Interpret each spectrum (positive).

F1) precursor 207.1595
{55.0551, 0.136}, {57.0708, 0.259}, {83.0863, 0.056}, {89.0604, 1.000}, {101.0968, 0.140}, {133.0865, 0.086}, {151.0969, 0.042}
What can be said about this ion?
C10H22O4, seen as [M+H]+; assigned to Triethylene glycol monobutyl ether, CCCCOCCOCCOCCO. Retention time: 10.1 min.
Peak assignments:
55.0551 C4H7+
57.0708 C4H9+ (*CCCC)
83.0863 C6H11+
89.0604 C4H9O2+ (*CCOCCO)
101.0968 C6H13O+ (*CCOCCCC)
133.0865 C6H13O3+ (*CCOCCOCCO)
151.0969 C6H15O4+ (*OCCOCCOCCO)
Candidates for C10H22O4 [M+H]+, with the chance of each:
Triethylene glycol monobutyl ether, CCCCOCCOCCOCCO: 0.92
something else: 0.08

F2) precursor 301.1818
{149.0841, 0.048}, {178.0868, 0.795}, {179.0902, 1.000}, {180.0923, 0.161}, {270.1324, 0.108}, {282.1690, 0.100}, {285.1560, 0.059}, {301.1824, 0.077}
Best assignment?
Unknown. Retention time: 10.0 min.

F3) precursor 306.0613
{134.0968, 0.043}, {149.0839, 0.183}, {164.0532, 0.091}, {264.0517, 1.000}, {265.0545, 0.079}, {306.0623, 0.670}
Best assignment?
Level 4: C14H11NO7 | [M+H]+. Retention time: 10.0 min.
Peak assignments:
264.0517 C12H10NO6+ loss of C2H2O
306.0623 C14H12NO7+ (precursor)

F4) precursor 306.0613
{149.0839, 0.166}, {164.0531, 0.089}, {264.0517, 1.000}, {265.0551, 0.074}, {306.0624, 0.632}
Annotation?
Level 4: C14H11NO7 | [M+H]+. Retention time: 10.0 min.
Peak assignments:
264.0517 C12H10NO6+ loss of C2H2O
306.0624 C14H12NO7+ (precursor)

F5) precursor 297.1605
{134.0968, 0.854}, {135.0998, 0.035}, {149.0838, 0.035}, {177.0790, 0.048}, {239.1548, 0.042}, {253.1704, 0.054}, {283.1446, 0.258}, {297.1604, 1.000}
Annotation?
Ion formula C18H21N2O2+; adduct and structure open. Retention time: 10.0 min.
Peak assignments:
134.0968 C9H12N+
239.1548 C16H19N2+ loss of C2H2O2
253.1704 C17H21N2+ loss of CO2
283.1446 C17H19N2O2+ loss of CH2
297.1604 C18H21N2O2+ (precursor)

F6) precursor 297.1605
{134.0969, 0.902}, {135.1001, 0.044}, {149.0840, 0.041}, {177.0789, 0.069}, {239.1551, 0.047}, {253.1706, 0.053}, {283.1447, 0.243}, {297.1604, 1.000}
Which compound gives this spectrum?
Ion formula C18H21N2O2+; adduct and structure open. Retention time: 10.0 min.
Peak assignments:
134.0969 C9H12N+
239.1551 C16H19N2+ loss of C2H2O2
253.1706 C17H21N2+ loss of CO2
283.1447 C17H19N2O2+ loss of CH2
297.1604 C18H21N2O2+ (precursor)

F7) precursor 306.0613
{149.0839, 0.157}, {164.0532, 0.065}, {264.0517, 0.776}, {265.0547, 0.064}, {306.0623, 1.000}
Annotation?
Ion C14H12NO7+; neutral C14H11NO7, RDBE 10; structure open. Retention time: 10.0 min.
Peak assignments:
264.0517 C12H10NO6+ loss of C2H2O
306.0623 C14H12NO7+ (precursor)

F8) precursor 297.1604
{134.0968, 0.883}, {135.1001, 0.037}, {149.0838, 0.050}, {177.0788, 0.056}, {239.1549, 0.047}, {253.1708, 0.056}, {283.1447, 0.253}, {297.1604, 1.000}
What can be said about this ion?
Ion formula C18H21N2O2+; adduct and structure open. Retention time: 10.0 min.
Peak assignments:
134.0968 C9H12N+
239.1549 C16H19N2+ loss of C2H2O2
253.1708 C17H21N2+ loss of CO2
283.1447 C17H19N2O2+ loss of CH2
297.1604 C18H21N2O2+ (precursor)

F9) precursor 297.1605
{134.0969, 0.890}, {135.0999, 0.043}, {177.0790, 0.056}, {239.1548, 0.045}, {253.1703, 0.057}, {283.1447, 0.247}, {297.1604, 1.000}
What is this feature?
Ion formula C18H21N2O2+; adduct and structure open. Retention time: 10.0 min.
Peak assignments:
134.0969 C9H12N+
239.1548 C16H19N2+ loss of C2H2O2
283.1447 C17H19N2O2+ loss of CH2
297.1604 C18H21N2O2+ (precursor)

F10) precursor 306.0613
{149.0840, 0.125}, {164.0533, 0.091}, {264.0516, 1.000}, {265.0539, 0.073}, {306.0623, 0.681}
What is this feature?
Formula only (level 4): C14H11NO7, [M+H]+. Retention time: 10.0 min.
Peak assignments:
264.0516 C12H10NO6+ loss of C2H2O
306.0623 C14H12NO7+ (precursor)

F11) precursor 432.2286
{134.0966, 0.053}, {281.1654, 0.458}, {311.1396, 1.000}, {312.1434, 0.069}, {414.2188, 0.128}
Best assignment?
Tentative composition C26H30N3O3+. Retention time: 10.0 min.
Peak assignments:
134.0966 C9H12N+
281.1654 C18H21N2O+
311.1396 C18H19N2O3+
414.2188 C26H28N3O2+ loss of H2O

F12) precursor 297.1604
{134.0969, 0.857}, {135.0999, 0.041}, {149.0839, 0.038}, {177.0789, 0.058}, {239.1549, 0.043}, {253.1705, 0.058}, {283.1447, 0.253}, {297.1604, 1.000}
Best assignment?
Ion formula C18H21N2O2+; adduct and structure open. Retention time: 10.0 min.
Peak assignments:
134.0969 C9H12N+
239.1549 C16H19N2+ loss of C2H2O2
253.1705 C17H21N2+ loss of CO2
283.1447 C17H19N2O2+ loss of CH2
297.1604 C18H21N2O2+ (precursor)

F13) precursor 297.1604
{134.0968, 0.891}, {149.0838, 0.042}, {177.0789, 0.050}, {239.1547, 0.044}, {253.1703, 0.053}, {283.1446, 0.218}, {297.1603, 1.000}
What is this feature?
Ion formula C18H21N2O2+; adduct and structure open. Retention time: 10.0 min.
Peak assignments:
134.0968 C9H12N+
239.1547 C16H19N2+ loss of C2H2O2
283.1446 C17H19N2O2+ loss of CH2
297.1603 C18H21N2O2+ (precursor)

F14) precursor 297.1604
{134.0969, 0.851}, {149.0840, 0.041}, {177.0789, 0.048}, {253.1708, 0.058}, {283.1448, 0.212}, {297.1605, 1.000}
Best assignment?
Ion formula C18H21N2O2+; adduct and structure open. Retention time: 10.0 min.
Peak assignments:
134.0969 C9H12N+
253.1708 C17H21N2+ loss of CO2
283.1448 C17H19N2O2+ loss of CH2
297.1605 C18H21N2O2+ (precursor)

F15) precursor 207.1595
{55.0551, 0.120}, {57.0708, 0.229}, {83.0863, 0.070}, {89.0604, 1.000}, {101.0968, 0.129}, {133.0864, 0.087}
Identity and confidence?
C10H22O4, seen as [M+H]+; assigned to Triethylene glycol monobutyl ether, CCCCOCCOCCOCCO. Likely class: Organooxygen compounds. Retention time: 10.1 min.
Peak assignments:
55.0551 C4H7+
57.0708 C4H9+ (*CCCC)
83.0863 C6H11+
89.0604 C4H9O2+ (*CCOCCO)
101.0968 C6H13O+ (*CCOCCCC)
133.0864 C6H13O3+ (*CCOCCOCCO)
Candidates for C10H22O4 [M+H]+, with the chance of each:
Triethylene glycol monobutyl ether, CCCCOCCOCCOCCO: 0.91
something else: 0.09

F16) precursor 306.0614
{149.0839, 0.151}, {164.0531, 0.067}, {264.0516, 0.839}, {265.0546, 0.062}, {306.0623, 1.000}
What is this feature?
Level 4: C14H11NO7 | [M+H]+. Retention time: 10.0 min.
Peak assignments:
264.0516 C12H10NO6+ loss of C2H2O
306.0623 C14H12NO7+ (precursor)

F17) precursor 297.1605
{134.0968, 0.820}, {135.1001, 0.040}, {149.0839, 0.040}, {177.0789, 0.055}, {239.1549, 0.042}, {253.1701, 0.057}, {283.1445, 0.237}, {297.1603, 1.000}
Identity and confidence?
Ion formula C18H21N2O2+; adduct and structure open. Retention time: 10.1 min.
Peak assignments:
134.0968 C9H12N+
239.1549 C16H19N2+ loss of C2H2O2
297.1603 C18H21N2O2+ (precursor)

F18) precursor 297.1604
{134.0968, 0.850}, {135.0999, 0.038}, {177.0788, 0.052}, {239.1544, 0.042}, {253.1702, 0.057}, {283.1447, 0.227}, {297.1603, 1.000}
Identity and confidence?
Ion formula C18H21N2O2+; adduct and structure open. Retention time: 10.0 min.
Peak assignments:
134.0968 C9H12N+
283.1447 C17H19N2O2+ loss of CH2
297.1603 C18H21N2O2+ (precursor)

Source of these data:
Source given for the study: environmental samples
Run details: method: hydroxyl derivatization
Project: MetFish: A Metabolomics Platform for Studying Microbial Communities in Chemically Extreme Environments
